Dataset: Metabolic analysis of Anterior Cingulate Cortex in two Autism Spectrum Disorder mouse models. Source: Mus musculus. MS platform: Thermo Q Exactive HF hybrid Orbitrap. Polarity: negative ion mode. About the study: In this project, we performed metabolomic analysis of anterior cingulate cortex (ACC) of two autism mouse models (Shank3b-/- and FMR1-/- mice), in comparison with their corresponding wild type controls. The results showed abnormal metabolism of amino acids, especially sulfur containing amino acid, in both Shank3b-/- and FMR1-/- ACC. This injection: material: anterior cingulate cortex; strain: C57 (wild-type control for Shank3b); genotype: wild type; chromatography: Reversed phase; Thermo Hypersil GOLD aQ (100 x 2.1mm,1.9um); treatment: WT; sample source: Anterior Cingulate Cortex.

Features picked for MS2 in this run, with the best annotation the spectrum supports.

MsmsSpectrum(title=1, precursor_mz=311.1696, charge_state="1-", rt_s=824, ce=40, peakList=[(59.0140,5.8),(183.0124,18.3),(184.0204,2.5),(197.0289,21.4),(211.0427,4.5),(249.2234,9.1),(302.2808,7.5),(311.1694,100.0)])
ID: C17H27O3S-; most likely C17H28O3S as [M-H]-. No structure assigned. Class: Benzene and substituted derivatives. Confidence 0.97.
Fragment ions: m/z 59.0140 C2H3O2-; m/z 183.0124 C8H7O3S-; m/z 184.0204 C8H8O3S-•; m/z 197.0289 C9H9O3S-; m/z 311.1694 C17H27O3S- precursor
Structure candidates for C17H28O3S [M-H]-, most likely first: 4-undecan-3-ylbenzenesulfonic acid, CCCCCCCCC(CC)c1ccc(S(=O)(=O)O)cc1 (5%); 4-undecan-4-ylbenzenesulfonic acid, CCCCCCCC(CCC)c1ccc(S(=O)(=O)O)cc1 (in silico) (4%); C11-LAS, CCCCCCC(CCCC)c1ccc(S(=O)(=O)O)cc1 (3%); other (88%)

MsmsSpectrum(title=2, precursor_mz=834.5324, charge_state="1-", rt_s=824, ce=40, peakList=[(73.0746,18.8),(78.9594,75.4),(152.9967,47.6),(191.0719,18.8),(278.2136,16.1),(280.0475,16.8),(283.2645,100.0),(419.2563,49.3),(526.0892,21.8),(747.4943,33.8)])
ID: C46H77NO10P-; most likely C46H78NO10P as [M-H]-. No structure assigned. Class: Glycerophospholipids. Confidence 0.95.
Fragment ions: m/z 78.9594 O3P-; m/z 152.9967 C3H6O5P-; m/z 191.0719 C11H11O3-; m/z 278.2136 C17H28NO2-; m/z 280.0475 C12H10NO7-; m/z 283.2645 C18H35O2-

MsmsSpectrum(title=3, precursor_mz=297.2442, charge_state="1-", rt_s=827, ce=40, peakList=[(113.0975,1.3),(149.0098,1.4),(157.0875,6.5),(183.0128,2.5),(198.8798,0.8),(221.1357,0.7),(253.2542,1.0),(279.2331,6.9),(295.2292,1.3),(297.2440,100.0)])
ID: Composition C18H33O3-; not identified further. Class: Fatty Acyls. Confidence 1.00.
Fragment ions: m/z 113.0975 C7H13O-; m/z 157.0875 C8H13O3-; m/z 253.2542 C17H33O- (CO2 lost); m/z 279.2331 C18H31O2- (H2O lost); m/z 297.2440 C18H33O3- precursor

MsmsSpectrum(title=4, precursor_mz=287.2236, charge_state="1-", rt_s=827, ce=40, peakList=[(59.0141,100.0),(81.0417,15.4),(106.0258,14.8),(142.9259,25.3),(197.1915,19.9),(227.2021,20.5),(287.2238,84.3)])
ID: Composition C16H31O4-; not identified further. Confidence 1.00.
Fragment ions: m/z 59.0141 C2H3O2-; m/z 197.1915 C13H25O- (C3H6O3 lost); m/z 227.2021 C14H27O2- (C2H4O2 lost); m/z 287.2238 C16H31O4- precursor

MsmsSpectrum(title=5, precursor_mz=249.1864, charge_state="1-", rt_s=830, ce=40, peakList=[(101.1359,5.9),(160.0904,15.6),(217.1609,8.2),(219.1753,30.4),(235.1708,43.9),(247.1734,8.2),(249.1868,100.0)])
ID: C16H25O2-; most likely C16H26O2 as [M-H]-. No structure assigned. Class: Benzene and substituted derivatives. Confidence 0.98.
Fragment ions: m/z 160.0904 C11H12O-•; m/z 217.1609 C15H21O- (CH4O lost); m/z 219.1753 C15H23O- (CH2O lost); m/z 235.1708 C15H23O2- (CH2 lost); m/z 249.1868 C16H25O2- precursor
Structure candidates for C16H26O2 [M-H]-, most likely first: 2,6-ditert-butyl-4-(methoxymethyl)phenol, COCc1cc(C(C)(C)C)c(O)c(C(C)(C)C)c1 (24%); 4-(methoxymethyl)-2,6-bis(2-methylpropyl)phenol, COCc1cc(CC(C)C)c(O)c(CC(C)C)c1 (6%); Cc1cc(C(C)(C)CC(C)(C)C)cc(CO)c1O (6%); 2,6-di(butan-2-yl)-4-(methoxymethyl)phenol, CCC(C)c1cc(COC)cc(C(C)CC)c1O (4%); other (60%)

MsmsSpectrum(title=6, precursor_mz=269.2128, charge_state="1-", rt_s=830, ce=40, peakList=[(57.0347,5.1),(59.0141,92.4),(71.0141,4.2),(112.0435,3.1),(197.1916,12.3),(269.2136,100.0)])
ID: Composition C16H29O3-; not identified further. Confidence 0.99.
Fragment ions: m/z 57.0347 C3H5O-; m/z 59.0141 C2H3O2-; m/z 71.0141 C3H3O2-; m/z 197.1916 C13H25O- (C3H4O2 lost); m/z 269.2136 C16H29O3- precursor

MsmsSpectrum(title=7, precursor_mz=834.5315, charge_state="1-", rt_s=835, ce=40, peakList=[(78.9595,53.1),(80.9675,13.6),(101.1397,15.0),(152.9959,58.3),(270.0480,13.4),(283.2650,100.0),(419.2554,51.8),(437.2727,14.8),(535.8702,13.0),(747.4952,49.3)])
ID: C46H77NO10P-; most likely C46H78NO10P as [M-H]-. No structure assigned. Class: Glycerophospholipids. Confidence 0.98.
Fragment ions: m/z 78.9595 O3P-; m/z 152.9959 C3H6O5P-; m/z 283.2650 C18H35O2-

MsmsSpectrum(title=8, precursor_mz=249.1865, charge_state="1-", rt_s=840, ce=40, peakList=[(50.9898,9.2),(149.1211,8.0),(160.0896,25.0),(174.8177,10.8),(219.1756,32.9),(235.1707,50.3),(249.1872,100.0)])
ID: C16H25O2-; most likely C16H26O2 as [M-H]-. No structure assigned. Class: Benzene and substituted derivatives. Confidence 0.97.
Fragment ions: m/z 160.0896 C11H12O-•; m/z 219.1756 C15H23O- (CH2O lost); m/z 235.1707 C15H23O2- (CH2 lost); m/z 249.1872 C16H25O2- precursor
Structure candidates for C16H26O2 [M-H]-, most likely first: 2,6-ditert-butyl-4-(methoxymethyl)phenol, COCc1cc(C(C)(C)C)c(O)c(C(C)(C)C)c1 (24%); 4-(methoxymethyl)-2,6-bis(2-methylpropyl)phenol, COCc1cc(CC(C)C)c(O)c(CC(C)C)c1 (6%); Cc1cc(C(C)(C)CC(C)(C)C)cc(CO)c1O (6%); 2,6-di(butan-2-yl)-4-(methoxymethyl)phenol, CCC(C)c1cc(COC)cc(C(C)CC)c1O (4%); other (60%)

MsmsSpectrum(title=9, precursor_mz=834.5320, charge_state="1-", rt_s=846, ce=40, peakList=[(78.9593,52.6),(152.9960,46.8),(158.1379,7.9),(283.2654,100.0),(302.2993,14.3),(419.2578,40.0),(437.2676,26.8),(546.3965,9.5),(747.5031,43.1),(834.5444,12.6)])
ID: C46H77NO10P-; most likely C46H78NO10P as [M-H]-. No structure assigned. Class: Glycerophospholipids. Confidence 0.99.
Fragment ions: m/z 78.9593 O3P-; m/z 152.9960 C3H6O5P-; m/z 283.2654 C18H35O2-; m/z 419.2578 C21H40O6P-; m/z 437.2676 C21H42O7P-; m/z 546.3965 C36H52NO3-

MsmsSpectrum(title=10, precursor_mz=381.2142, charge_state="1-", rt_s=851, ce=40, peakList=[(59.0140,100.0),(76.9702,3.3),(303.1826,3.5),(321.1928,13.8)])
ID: Precursor ion composition C17H33O9-; no structure assigned.
Fragment ions: m/z 59.0140 C2H3O2-; m/z 321.1928 C15H29O7- (C2H4O2 lost)

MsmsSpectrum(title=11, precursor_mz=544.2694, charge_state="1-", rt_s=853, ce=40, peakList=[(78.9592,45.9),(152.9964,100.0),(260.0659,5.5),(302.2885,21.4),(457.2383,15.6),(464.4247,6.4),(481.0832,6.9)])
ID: Composition C26H43NO9P-; not identified further. Class: Glycerophospholipids. Confidence 1.00.
Fragment ions: m/z 78.9592 O3P-; m/z 152.9964 C3H6O5P-; m/z 457.2383 C23H38O7P- (C3H5NO2 lost)

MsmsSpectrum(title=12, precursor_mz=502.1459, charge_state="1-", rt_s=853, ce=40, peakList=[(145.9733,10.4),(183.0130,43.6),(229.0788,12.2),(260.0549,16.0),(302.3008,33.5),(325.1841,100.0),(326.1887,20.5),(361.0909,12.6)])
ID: No confident match or formula.

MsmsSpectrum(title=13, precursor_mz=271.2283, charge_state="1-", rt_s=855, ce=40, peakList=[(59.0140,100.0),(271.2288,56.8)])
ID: Composition C16H31O3-; not identified further. Class: Fatty Acyls. Confidence 1.00.
Fragment ions: m/z 59.0140 C2H3O2-; m/z 271.2288 C16H31O3- precursor

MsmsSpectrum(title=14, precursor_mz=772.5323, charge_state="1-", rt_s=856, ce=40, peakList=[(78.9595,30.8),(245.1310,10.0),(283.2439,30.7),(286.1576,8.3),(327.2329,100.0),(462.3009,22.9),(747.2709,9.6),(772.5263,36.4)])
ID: C45H75NO7P-; most likely C45H76NO7P as [M-H]-. No structure assigned. Class: Glycerophospholipids. Confidence 0.97.
Fragment ions: m/z 78.9595 O3P-; m/z 245.1310 C12H22O3P-; m/z 283.2439 C21H31-; m/z 286.1576 C14H25NO3P-; m/z 327.2329 C22H31O2-; m/z 462.3009 C23H45NO6P-; m/z 772.5263 C45H75NO7P- precursor

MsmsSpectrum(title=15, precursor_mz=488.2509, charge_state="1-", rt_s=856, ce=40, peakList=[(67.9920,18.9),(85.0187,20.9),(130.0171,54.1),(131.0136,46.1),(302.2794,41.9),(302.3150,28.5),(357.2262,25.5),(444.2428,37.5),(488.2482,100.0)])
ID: Not annotated.

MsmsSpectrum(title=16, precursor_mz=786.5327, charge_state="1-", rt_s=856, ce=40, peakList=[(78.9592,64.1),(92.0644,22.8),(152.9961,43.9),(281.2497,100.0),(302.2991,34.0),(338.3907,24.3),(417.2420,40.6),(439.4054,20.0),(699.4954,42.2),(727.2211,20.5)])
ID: phosphatidylserine; PS 18:1_18:1; C42H78NO10P; [M-H]-.
Fragment ions: m/z 78.9592 O3P-; m/z 152.9961 C3H6O5P-; m/z 281.2497 C18H33O2-; m/z 417.2420 C21H38O6P-

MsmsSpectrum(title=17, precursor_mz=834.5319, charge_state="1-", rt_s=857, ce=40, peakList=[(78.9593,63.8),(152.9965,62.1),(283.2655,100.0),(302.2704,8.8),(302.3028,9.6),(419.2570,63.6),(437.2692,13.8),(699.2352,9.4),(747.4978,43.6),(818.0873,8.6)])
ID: C46H77NO10P-; most likely C46H78NO10P as [M-H]-. No structure assigned. Class: Glycerophospholipids. Confidence 0.98.
Fragment ions: m/z 78.9593 O3P-; m/z 152.9965 C3H6O5P-; m/z 283.2655 C18H35O2-; m/z 302.2704 C17H36NO3-; m/z 419.2570 C21H40O6P-; m/z 437.2692 C21H42O7P-; m/z 747.4978 C43H72O8P- (C3H5NO2 lost)

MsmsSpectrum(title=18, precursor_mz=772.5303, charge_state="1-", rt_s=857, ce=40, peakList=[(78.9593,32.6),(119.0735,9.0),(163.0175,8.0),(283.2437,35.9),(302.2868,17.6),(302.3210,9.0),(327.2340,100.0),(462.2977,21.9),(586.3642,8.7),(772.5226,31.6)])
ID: C45H75NO7P-; most likely C45H76NO7P as [M-H]-. No structure assigned. Class: Glycerophospholipids. Confidence 0.95.
Fragment ions: m/z 78.9593 O3P-; m/z 163.0175 C5H8O4P-; m/z 283.2437 C21H31-; m/z 302.2868 C21H36N-; m/z 327.2340 C22H31O2-; m/z 772.5226 C45H75NO7P- precursor

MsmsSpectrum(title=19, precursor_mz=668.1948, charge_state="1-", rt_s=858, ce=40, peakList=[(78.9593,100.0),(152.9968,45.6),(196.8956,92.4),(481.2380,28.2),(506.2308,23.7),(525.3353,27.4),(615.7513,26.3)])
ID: Unassigned.

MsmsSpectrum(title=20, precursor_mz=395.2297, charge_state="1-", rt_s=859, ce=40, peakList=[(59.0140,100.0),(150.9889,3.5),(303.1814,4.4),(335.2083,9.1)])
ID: Precursor ion composition C18H35O9-; no structure assigned.
Fragment ions: m/z 59.0140 C2H3O2-; m/z 303.1814 C15H27O6- (C3H8O3 lost); m/z 335.2083 C16H31O7- (C2H4O2 lost)

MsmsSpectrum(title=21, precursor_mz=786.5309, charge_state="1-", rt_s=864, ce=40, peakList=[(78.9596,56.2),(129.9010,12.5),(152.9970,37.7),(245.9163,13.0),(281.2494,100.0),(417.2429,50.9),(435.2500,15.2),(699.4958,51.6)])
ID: Fragments are those of a phosphatidylserine. Mass fits PS 18:1_18:1, C42H78NO10P, as [M-H]-.
Fragment ions: m/z 78.9596 O3P-; m/z 152.9970 C3H6O5P-; m/z 281.2494 C18H33O2-; m/z 417.2429 C21H38O6P-

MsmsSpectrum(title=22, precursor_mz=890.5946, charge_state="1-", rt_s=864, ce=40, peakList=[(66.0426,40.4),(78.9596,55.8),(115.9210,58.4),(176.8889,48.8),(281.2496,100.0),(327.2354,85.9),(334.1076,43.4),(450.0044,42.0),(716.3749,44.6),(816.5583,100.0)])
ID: phosphatidylcholine; PC 18:1_22:6; C48H82NO8P; [M+CH3COO]-.
Fragment ions: m/z 78.9596 O3P-; m/z 281.2496 C18H33O2-; m/z 334.1076 C13H21NO7P-; m/z 816.5583 C47H79NO8P- (C3H6O2 lost)

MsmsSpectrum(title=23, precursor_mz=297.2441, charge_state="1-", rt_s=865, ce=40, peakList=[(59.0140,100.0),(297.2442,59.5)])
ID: Composition C18H33O3-; not identified further. Confidence 0.98.
Fragment ions: m/z 59.0140 C2H3O2-; m/z 297.2442 C18H33O3- precursor

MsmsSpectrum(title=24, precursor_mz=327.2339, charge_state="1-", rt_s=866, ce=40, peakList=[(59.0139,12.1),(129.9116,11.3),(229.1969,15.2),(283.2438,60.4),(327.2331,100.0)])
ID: Composition C22H31O2-; not identified further. Class: Fatty Acyls. May be an in-source fragment. Confidence 1.00.
Fragment ions: m/z 59.0139 C2H3O2-; m/z 229.1969 C17H25- (C5H6O2 lost); m/z 283.2438 C21H31- (CO2 lost); m/z 327.2331 C22H31O2- precursor

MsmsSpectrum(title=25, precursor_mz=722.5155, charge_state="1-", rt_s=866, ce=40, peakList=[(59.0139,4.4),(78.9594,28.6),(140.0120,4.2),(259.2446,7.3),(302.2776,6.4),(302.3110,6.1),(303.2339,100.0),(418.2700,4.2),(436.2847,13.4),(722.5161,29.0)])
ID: C41H73NO7P-; most likely C41H74NO7P as [M-H]-. No structure assigned. Class: Glycerophospholipids. Confidence 0.98.
Fragment ions: m/z 59.0139 C2H3O2-; m/z 78.9594 O3P-; m/z 140.0120 C2H7NO4P-; m/z 259.2446 C19H31-; m/z 303.2339 C20H31O2-; m/z 436.2847 C21H43NO6P-; m/z 722.5161 C41H73NO7P- precursor

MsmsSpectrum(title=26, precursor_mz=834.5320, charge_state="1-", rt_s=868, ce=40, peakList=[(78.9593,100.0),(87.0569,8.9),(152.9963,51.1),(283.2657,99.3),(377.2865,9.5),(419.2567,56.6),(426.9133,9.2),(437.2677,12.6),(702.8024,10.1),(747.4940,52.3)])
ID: C46H77NO10P-; most likely C46H78NO10P as [M-H]-. No structure assigned. Class: Glycerophospholipids. Confidence 0.98.
Fragment ions: m/z 78.9593 O3P-; m/z 152.9963 C3H6O5P-; m/z 283.2657 C18H35O2-; m/z 377.2865 C27H37O-; m/z 437.2677 C21H42O7P-

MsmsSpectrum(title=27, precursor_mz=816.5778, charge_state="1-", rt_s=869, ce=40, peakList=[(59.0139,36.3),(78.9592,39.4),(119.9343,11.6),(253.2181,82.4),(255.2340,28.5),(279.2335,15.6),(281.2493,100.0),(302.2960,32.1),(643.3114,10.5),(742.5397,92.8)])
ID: phosphatidylcholine; PC 16:1_18:1; C42H80NO8P; [M+CH3COO]-.
Fragment ions: m/z 59.0139 C2H3O2-; m/z 78.9592 O3P-; m/z 253.2181 C16H29O2-; m/z 255.2340 C16H31O2-; m/z 279.2335 C18H31O2-; m/z 281.2493 C18H33O2-; m/z 742.5397 C41H77NO8P- (C3H6O2 lost)

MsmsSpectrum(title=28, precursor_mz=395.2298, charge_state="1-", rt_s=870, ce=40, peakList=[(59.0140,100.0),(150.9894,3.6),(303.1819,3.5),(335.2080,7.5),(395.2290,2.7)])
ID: Precursor ion composition C18H35O9-; no structure assigned.
Fragment ions: m/z 59.0140 C2H3O2-; m/z 335.2080 C16H31O7- (C2H4O2 lost); m/z 395.2290 C18H35O9- precursor

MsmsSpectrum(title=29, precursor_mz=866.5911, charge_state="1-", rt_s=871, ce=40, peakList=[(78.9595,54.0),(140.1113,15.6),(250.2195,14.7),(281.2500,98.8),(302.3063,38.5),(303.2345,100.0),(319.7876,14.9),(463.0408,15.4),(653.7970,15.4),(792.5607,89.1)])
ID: [M+CH3COO]- of PC 18:1_20:4, C46H82NO8P (rule-based lipid annotation).
Fragment ions: m/z 78.9595 O3P-; m/z 281.2500 C18H33O2-; m/z 303.2345 C20H31O2-

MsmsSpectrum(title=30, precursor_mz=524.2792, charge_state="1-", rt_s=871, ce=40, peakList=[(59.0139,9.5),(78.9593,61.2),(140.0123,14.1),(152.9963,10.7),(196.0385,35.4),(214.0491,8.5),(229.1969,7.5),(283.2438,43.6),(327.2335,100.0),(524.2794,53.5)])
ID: Level 3: LPE 22:6 | C27H44NO7P | [M-H]-.
Fragment ions: m/z 59.0139 C2H3O2-; m/z 78.9593 O3P-; m/z 140.0123 C2H7NO4P-; m/z 152.9963 C3H6O5P-; m/z 196.0385 C5H11NO5P-; m/z 214.0491 C5H13NO6P-; m/z 229.1969 C17H25-; m/z 283.2438 C21H31-; m/z 327.2335 C22H31O2-; m/z 524.2794 C27H43NO7P- precursor

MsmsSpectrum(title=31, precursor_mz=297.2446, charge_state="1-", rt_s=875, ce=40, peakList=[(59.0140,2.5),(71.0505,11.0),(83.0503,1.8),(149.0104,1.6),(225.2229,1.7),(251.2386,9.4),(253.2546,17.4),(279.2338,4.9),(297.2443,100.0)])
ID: Composition C18H33O3-; not identified further. Class: Fatty Acyls. Confidence 1.00.
Fragment ions: m/z 59.0140 C2H3O2-; m/z 71.0505 C4H7O-; m/z 83.0503 C5H7O-; m/z 225.2229 C15H29O- (C3H4O2 lost); m/z 251.2386 C17H31O- (CH2O2 lost); m/z 253.2546 C17H33O- (CO2 lost); m/z 279.2338 C18H31O2- (H2O lost); m/z 297.2443 C18H33O3- precursor

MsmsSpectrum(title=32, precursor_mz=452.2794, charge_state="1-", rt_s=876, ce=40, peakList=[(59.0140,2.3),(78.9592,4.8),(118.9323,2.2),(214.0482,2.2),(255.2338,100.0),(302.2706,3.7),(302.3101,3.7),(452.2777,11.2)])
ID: Level 3: LPE 16:0 | C21H44NO7P | [M-H]-.
Fragment ions: m/z 78.9592 O3P-; m/z 255.2338 C16H31O2-; m/z 452.2777 C21H43NO7P- precursor

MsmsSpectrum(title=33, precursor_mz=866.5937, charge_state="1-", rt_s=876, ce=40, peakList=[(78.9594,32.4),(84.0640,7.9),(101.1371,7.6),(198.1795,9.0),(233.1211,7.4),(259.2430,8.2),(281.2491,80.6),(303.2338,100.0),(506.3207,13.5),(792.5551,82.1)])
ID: Fragments are those of a phosphatidylcholine. Mass fits PC 18:1_20:4, C46H82NO8P, as [M+CH3COO]-.
Fragment ions: m/z 78.9594 O3P-; m/z 259.2430 C19H31-; m/z 281.2491 C18H33O2-; m/z 303.2338 C20H31O2-; m/z 792.5551 C45H79NO8P- (C3H6O2 lost)

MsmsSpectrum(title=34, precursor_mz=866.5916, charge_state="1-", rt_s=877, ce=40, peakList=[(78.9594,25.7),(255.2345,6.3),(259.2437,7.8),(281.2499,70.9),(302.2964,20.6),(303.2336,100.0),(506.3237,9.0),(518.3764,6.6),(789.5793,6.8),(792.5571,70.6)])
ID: Fragments are those of a phosphatidylcholine. Mass fits PC 18:1_20:4, C46H82NO8P, as [M+CH3COO]-.
Fragment ions: m/z 78.9594 O3P-; m/z 255.2345 C16H31O2-; m/z 259.2437 C19H31-; m/z 281.2499 C18H33O2-; m/z 303.2336 C20H31O2-; m/z 792.5571 C45H79NO8P- (C3H6O2 lost)

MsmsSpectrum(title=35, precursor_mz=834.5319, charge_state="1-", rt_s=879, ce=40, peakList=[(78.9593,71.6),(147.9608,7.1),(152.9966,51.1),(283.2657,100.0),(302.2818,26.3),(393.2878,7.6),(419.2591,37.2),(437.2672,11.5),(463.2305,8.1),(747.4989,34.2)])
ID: C46H77NO10P-; most likely C46H78NO10P as [M-H]-. No structure assigned. Class: Glycerophospholipids. Confidence 0.97.
Fragment ions: m/z 78.9593 O3P-; m/z 152.9966 C3H6O5P-; m/z 283.2657 C18H35O2-; m/z 393.2878 C20H41O7-; m/z 437.2672 C21H42O7P-; m/z 747.4989 C43H72O8P- (C3H5NO2 lost)

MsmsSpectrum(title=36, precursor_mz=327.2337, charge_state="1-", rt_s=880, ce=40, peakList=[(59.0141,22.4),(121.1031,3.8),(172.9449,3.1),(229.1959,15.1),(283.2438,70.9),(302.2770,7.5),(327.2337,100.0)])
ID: Composition C22H31O2-; not identified further. Class: Fatty Acyls. May be an in-source fragment. Confidence 1.00.
Fragment ions: m/z 59.0141 C2H3O2-; m/z 121.1031 C9H13-; m/z 229.1959 C17H25- (C5H6O2 lost); m/z 283.2438 C21H31- (CO2 lost); m/z 327.2337 C22H31O2- precursor

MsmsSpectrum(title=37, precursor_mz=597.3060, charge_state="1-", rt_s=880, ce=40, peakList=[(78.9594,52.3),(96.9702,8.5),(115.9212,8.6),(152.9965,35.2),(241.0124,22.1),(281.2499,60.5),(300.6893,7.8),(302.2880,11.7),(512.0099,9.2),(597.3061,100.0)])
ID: lysophosphatidylinositol; LPI 18:1; C27H51O12P; [M-H]-.
Fragment ions: m/z 78.9594 O3P-; m/z 96.9702 H2O4P-; m/z 152.9965 C3H6O5P-; m/z 241.0124 C6H10O8P-; m/z 281.2499 C18H33O2-; m/z 597.3061 C27H50O12P- precursor

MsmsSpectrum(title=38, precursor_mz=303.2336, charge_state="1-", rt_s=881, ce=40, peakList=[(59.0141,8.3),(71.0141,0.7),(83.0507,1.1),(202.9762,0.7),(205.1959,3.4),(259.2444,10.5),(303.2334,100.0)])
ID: C20H31O2-; most likely C20H32O2 as [M-H]-. No structure assigned. Class: Fatty Acyls. Confidence 0.97.
Fragment ions: m/z 59.0141 C2H3O2-; m/z 71.0141 C3H3O2-; m/z 83.0507 C5H7O-; m/z 205.1959 C15H25- (C5H6O2 lost); m/z 259.2444 C19H31- (CO2 lost); m/z 303.2334 C20H31O2- precursor
